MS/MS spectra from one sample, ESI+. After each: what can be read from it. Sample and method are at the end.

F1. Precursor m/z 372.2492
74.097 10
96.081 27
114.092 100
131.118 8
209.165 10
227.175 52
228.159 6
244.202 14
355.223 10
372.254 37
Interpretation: Fragments: 227.175 C12H23N2O2+, 114.092 C6H12NO+. Composition C18H34N3O5+; not identified further. Confidence 0.97. RT 2.4 min.

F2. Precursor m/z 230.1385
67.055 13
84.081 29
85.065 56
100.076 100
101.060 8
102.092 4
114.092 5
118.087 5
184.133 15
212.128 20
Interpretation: Fragment formulas: 100.076 C5H10NO+, 85.065 C5H9O+. Composition C11H20NO4+; not identified further. Confidence 1.00. RT 2.3 min.

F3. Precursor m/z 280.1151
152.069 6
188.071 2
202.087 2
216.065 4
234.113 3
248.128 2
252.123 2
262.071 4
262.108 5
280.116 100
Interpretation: Composition C12H19NNaO5+; not identified further. Another ion of the same compound would help confirm this. Confidence 0.95. RT 2.3 min.

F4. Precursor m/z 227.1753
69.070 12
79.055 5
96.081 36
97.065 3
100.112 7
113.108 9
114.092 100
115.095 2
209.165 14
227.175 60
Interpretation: Fragments: 209.165 C12H21N2O+, 114.092 C6H12NO+, 96.081 C6H10N+, 69.070 C5H9+. Composition C12H23N2O2+; not identified further. May be an in-source fragment. Confidence 0.99. RT 2.4 min.

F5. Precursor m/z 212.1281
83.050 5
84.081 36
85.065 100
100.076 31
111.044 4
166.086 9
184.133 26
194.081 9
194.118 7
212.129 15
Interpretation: Composition C11H18NO3+; not identified further. Confidence 1.00. RT 2.4 min.

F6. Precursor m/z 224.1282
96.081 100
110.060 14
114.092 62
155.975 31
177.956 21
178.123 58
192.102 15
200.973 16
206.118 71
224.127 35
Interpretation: Fragment formulas: 206.118 C12H16NO2+, 114.092 C6H12NO+, 96.081 C6H10N+. Composition C12H18NO3+; not identified further. Confidence 1.00. RT 2.4 min.

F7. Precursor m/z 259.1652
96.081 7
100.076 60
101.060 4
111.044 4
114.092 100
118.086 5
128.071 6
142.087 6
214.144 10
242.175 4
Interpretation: Fragment formulas: 214.144 C11H20NO3+, 114.092 C6H12NO+, 100.076 C5H10NO+. C12H23N2O4+; most likely C12H22N2O4 as [M+H]+. No structure assigned. Class: Fatty Acyls. Confidence 0.94. RT 2.4 min.
Possible structures for C12H22N2O4 [M+H]+ (probability): NC(=O)CCCCC(=O)NCCCCCC(=O)O (in silico): 0.11 | none of these: 0.89

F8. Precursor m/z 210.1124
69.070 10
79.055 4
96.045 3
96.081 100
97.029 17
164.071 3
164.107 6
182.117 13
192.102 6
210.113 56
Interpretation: Assigned ions: 182.117 C10H16NO2+, 97.029 C5H5O2+, 96.081 C6H10N+. Composition C11H16NO3+; not identified further. Confidence 0.99. RT 2.5 min.

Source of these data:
Source given for the study: environmental samples
Mass spectrometer: Q Exactive
Study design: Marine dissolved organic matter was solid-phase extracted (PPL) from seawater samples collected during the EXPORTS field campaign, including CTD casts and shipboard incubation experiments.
Setting: shipboard incubation experiment
Material: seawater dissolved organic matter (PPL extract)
Method: LC-MS/MS positive mode, Q Exactive
Title: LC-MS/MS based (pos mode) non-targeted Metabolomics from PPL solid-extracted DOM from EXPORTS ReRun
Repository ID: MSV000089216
